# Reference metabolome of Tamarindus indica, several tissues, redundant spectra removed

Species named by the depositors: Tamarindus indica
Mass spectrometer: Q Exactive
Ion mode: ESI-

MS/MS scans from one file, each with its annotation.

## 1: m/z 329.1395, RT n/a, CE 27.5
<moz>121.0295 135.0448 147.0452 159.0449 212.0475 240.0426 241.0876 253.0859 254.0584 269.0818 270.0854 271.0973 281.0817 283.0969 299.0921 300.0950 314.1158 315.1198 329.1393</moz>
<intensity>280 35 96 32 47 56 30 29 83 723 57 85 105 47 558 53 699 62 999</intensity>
<ion>"C7H5O2-" "C8H7O2-" "C9H7O2-" "C10H7O2-" "" "" "C15H13O3- (loss of C4H8O2)" "" "C15H10O4-•" "C16H13O4- (loss of C3H8O)" "" "C16H15O4- (loss of C3H6O)" "C17H13O4- (loss of C2H8O)" "" "C17H15O5- (loss of C2H6)" "" "C18H18O5-•" "" "C19H21O5- precursor"</ion>
Interpretation: Likely formula C19H22O5 ([M-H]-, ion C19H21O5-).
Structure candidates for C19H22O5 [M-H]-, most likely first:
  Fragransol B, COc1cc(C2Oc3c(OC)cc(CCO)cc3C2C)ccc1O (0.16)
  other (0.84)

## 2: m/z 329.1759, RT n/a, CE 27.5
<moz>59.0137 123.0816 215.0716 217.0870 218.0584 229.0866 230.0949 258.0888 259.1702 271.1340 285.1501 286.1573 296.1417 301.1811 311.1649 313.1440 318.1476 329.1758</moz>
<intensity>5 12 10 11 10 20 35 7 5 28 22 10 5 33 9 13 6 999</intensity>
<ion>"C2H3O2-" "C8H11O-" "C13H11O3-" "C13H13O3-" "C12H10O4-•" "C14H13O3-" "C14H14O3-•" "" "C17H23O2- (loss of C3H2O2)" "C17H19O3- (loss of C3H6O)" "C18H21O3- (loss of C2H4O)" "C18H22O3-•" "C19H20O3-•" "C19H25O3- (loss of CO)" "C20H23O3- (loss of H2O)" "" "" "C20H25O4- precursor"</ion>
Interpretation: Likely formula C20H26O4 ([M-H]-, ion C20H25O4-).
Structure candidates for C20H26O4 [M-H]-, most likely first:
  14-deoxycoleon U, CC(C)c1cc2c(c(O)c1O)C1(C)CCCC(C)(C)C1=C(O)C2=O (0.11)
  other (0.89)

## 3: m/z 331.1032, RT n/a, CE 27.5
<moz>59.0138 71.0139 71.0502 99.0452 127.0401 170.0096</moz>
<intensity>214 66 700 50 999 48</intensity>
<ion>"C2H3O2-" "C3H3O2-" "C4H7O-" "C5H7O2-" "C6H7O3-" ""</ion>
Interpretation: Best ion formula, uncertain: C14H19O9-.

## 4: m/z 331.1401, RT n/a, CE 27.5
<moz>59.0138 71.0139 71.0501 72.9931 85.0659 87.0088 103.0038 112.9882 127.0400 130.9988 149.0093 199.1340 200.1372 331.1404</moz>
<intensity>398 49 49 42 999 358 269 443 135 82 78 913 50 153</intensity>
<ion>"C2H3O2-" "C3H3O2-" "C4H7O-" "C2HO3-" "C5H9O-" "C3H3O3-" "C3H3O4-" "C4HO4-" "C6H7O3-" "C4H3O5-" "C4H5O6-" "C11H19O3-" "" "C15H23O8- precursor"</ion>
Interpretation: Likely formula C15H24O8 ([M-H]-, ion C15H23O8-).

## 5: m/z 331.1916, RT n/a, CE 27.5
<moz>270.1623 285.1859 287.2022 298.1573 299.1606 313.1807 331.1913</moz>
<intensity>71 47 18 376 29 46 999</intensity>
<ion>"C18H22O2-•" "C19H25O2- (loss of CH2O2)" "C19H27O2- (loss of CO2)" "C19H22O3-•" "" "C20H25O3- (loss of H2O)" "C20H27O4- precursor"</ion>
Interpretation: The ion is C20H27O4-. Class: Prenol lipids.

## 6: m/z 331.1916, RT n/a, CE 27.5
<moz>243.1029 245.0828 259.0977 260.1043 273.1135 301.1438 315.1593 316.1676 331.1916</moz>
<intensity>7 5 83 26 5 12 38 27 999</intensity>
<ion>"C15H15O3- (loss of C5H12O)" "C14H13O4- (loss of C6H14)" "C15H15O4- (loss of C5H12)" "" "C16H17O4- (loss of C4H10)" "" "" "C19H24O4-•" "C20H27O4- precursor"</ion>
Interpretation: The ion is C20H27O4-. Class: Prenol lipids.

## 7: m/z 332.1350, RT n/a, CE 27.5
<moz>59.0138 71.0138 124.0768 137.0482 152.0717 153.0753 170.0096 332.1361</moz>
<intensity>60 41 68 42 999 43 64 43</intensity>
<ion>"C2H3O2-" "C3H3O2-" "C7H10NO-" "" "C8H10NO2-" "" "C6H4NO5-" "C14H22NO8- precursor"</ion>
Interpretation: The ion is C14H22NO8-.

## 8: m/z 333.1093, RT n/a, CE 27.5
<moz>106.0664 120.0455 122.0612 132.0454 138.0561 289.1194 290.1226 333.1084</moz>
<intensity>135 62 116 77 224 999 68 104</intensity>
<ion>"C7H8N-" "C7H6NO-" "C7H8NO-" "C8H6NO-" "C7H8NO2-" "C15H17N2O4- (loss of CO2)" "" "C16H17N2O6- precursor"</ion>
Interpretation: Likely formula C16H18N2O6 ([M-H]-, ion C16H17N2O6-).

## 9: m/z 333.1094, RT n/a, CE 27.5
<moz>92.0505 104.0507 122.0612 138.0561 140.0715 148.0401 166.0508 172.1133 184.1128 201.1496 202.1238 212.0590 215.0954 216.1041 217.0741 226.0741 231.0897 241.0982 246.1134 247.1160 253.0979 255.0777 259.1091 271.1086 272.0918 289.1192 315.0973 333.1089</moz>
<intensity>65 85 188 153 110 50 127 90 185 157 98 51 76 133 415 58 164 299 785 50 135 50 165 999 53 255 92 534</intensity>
<ion>"C6H6N-" "C7H6N-" "C7H8NO-" "C7H8NO2-" "C7H10NO2-" "C8H6NO2-" "C8H8NO3-" "C12H14N-" "C13H14N-" "" "C13H16NO-" "" "" "C13H14NO2-" "C12H11NO3-•" "" "C13H13NO3-•" "C14H13N2O2- (loss of C2H4O4)" "C14H16NO3- (loss of C2HNO3)" "" "C15H13N2O2- (loss of CH4O4)" "C14H11N2O3- (loss of C2H6O3)" "C14H15N2O3- (loss of C2H2O3)" "C15H15N2O3- (loss of CH2O3)" "" "C15H17N2O4- (loss of CO2)" "" "C16H17N2O6- precursor"</ion>
Interpretation: Likely formula C16H18N2O6 ([M-H]-, ion C16H17N2O6-).

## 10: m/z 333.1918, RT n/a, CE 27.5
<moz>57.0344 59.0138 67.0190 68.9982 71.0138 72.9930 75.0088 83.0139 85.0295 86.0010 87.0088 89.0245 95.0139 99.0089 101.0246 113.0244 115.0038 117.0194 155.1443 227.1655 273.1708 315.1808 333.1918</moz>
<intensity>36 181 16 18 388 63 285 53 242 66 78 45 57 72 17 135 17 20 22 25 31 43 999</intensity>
<ion>"C3H5O-" "C2H3O2-" "C4H3O-" "C3HO2-" "C3H3O2-" "C2HO3-" "C2H3O3-" "C4H3O2-" "C4H5O2-" "" "C3H3O3-" "C3H5O3-" "C5H3O2-" "C4H3O3-" "C4H5O3-" "C5H5O3-" "C4H3O4-" "C4H5O4-" "C10H19O-" "C13H23O3-" "C14H25O5- (loss of C2H4O2)" "" "C16H29O7- precursor"</ion>
Interpretation: Likely formula C16H30O7 ([M-H]-, ion C16H29O7-).

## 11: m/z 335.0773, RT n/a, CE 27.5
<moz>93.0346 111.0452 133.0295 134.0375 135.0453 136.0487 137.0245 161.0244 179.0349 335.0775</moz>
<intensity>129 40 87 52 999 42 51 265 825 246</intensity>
<ion>"C6H5O-" "C6H7O2-" "C8H5O2-" "" "C8H7O2-" "" "C7H5O3-" "C9H5O3-" "C9H7O4-" "C16H15O8- precursor"</ion>
Interpretation: Likely formula C16H16O8 ([M-H]-, ion C16H15O8-). Class: Cinnamic acids and derivatives.
Structure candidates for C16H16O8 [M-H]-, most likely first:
  Dattelic acid, O=C(C=Cc1ccc(O)c(O)c1)OC1CC(C(=O)O)=CC(O)C1O (0.30)
  O=C(C=Cc1ccc(O)c(O)c1)OC12CC(O)C(O)C(C1)OC2=O (0.10)
  3-Caffeoylquinic acid lactone, O=C(C=Cc1ccc(O)c(O)c1)OC1CC2(O)CC(OC2=O)C1O (0.05)
  4-o-caffeoylshikimic acid, O=C(C=Cc1ccc(O)c(O)c1)OC1C(O)C=C(C(=O)O)CC1O (0.05)
  O=C(C=Cc1ccc(O)c(O)c1)OC1CC2(O)CC(O)C1OC2=O (0.04)
  other (0.46)

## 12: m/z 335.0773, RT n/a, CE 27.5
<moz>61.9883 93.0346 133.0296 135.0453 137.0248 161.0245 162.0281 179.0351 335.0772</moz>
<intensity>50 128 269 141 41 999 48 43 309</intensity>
<ion>"" "C6H5O-" "" "C8H7O2-" "C7H5O3-" "C9H5O3-" "" "C9H7O4-" "C16H15O8- precursor"</ion>
Interpretation: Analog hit: 3-O-Feruloylquinic acid | COc1cc(C=CC(=O)OC2CC(O)(C(=O)O)CC(O)C2O)ccc1O | [M-H-H2O]- | delta -14.0157 | -CH2. Ion formula C16H15O8-. The scaffold is a hypothesis.

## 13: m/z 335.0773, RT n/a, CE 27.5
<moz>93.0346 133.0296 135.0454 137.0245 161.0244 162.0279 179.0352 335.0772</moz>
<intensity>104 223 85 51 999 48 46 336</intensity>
<ion>"C6H5O-" "" "C8H7O2-" "C7H5O3-" "C9H5O3-" "" "C9H7O4-" "C16H15O8- precursor"</ion>
Interpretation: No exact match. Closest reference: 3-O-Feruloylquinic acid, COc1cc(C=CC(=O)OC2CC(O)(C(=O)O)CC(O)C2O)ccc1O ([M-H-H2O]- 349.0929), shifted by -14.0157 (-CH2). Ion formula C16H15O8-. The scaffold is a hypothesis.

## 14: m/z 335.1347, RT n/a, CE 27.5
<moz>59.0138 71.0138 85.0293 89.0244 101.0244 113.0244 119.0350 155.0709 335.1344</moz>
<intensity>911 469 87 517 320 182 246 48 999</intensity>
<ion>"C2H3O2-" "C3H3O2-" "C4H5O2-" "C3H5O3-" "C4H5O3-" "C5H5O3-" "C4H7O4-" "C8H11O3-" "C14H23O9- precursor"</ion>
Interpretation: The ion is C14H23O9-.

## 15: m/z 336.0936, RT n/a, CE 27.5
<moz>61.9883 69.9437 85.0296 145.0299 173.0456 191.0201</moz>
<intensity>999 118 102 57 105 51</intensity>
<ion>"" "" "C4H5O2-" "C9H5O2-" "C7H9O5-" "C6H7O7-"</ion>
Interpretation: Level 4: C12H18NO10-.

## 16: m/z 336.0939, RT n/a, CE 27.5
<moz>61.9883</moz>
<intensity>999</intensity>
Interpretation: The ion is best explained as C12H18NO10-.

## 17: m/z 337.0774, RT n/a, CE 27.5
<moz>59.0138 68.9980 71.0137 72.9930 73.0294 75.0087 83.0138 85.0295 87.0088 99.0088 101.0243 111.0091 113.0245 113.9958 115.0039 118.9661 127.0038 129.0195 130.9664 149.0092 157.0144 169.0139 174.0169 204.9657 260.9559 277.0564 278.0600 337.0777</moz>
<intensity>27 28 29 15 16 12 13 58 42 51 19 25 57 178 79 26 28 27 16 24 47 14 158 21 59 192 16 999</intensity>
<ion>"C2H3O2-" "C3HO2-" "C3H3O2-" "" "C3H5O2-" "C2H3O3-" "C4H3O2-" "C4H5O2-" "C3H3O3-" "C4H3O3-" "C4H5O3-" "C5H3O3-" "C5H5O3-" "C4H2O4-•" "C4H3O4-" "" "C5H3O4-" "C5H5O4-" "" "" "C6H5O5-" "C7H5O5-" "C6H6O6-•" "" "" "C10H13O9- (loss of C2H4O2)" "" "C12H17O11- precursor"</ion>
Interpretation: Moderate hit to ascorbyl glucoside, OC1C(O)C(CO)OC(OC2=C(O)C(C(O)CO)OC2=O)C1O; C12H18O11 as [M-H]-. The formula is firmer than the structure. (Lipids and lipid-like molecules / Fatty Acyls)

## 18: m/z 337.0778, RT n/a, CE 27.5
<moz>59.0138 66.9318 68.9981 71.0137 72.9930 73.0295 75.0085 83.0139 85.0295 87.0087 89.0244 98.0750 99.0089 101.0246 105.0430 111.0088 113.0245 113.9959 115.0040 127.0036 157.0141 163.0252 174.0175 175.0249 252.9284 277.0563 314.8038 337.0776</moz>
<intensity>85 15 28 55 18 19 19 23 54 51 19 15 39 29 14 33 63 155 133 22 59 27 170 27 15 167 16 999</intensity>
<ion>"C2H3O2-" "" "C3HO2-" "C3H3O2-" "" "C3H5O2-" "C2H3O3-" "C4H3O2-" "C4H5O2-" "C3H3O3-" "C3H5O3-" "" "C4H3O3-" "C4H5O3-" "" "C5H3O3-" "C5H5O3-" "C4H2O4-•" "C4H3O4-" "C5H3O4-" "C6H5O5-" "" "C6H6O6-•" "" "" "C10H13O9- (loss of C2H4O2)" "" "C12H17O11- precursor"</ion>
Interpretation: C12H18O11, [M-H]-: ascorbyl glucoside or an isomer (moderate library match). O=C1OC(C(O)CO)C(O)=C1OC1OC(CO)C(O)C(O)C1O

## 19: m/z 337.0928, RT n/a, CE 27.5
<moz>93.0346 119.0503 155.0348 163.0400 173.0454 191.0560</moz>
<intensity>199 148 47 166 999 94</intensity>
<ion>"C6H5O-" "C8H7O-" "C7H7O4-" "C9H7O3- coumarate" "C7H9O5-" "C7H11O6- quinate"</ion>
Interpretation: C16H18O8, seen as [M-H]-. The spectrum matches 4-P-Coumaroylquinic acid, O=C(C=Cc1ccc(O)cc1)OC1C(O)CC(O)(C(=O)O)CC1O (MSI level 2). (Organooxygen compounds)

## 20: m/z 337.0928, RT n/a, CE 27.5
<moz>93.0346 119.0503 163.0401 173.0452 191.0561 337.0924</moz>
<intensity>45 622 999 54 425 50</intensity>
<ion>"C6H5O-" "C8H7O-" "C9H7O3- coumarate" "C7H9O5-" "C7H11O6- quinate" "C16H17O8- precursor"</ion>
Interpretation: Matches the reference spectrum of 1,3,4-trihydroxy-5-[(E)-3-(4-hydroxyphenyl)prop-2-enoyl]oxycyclohexane-1-carboxylic acid. Formula C16H18O8, ion [M-H]-, structure O=C(C=Cc1ccc(O)cc1)OC1CC(O)(C(=O)O)CC(O)C1O.
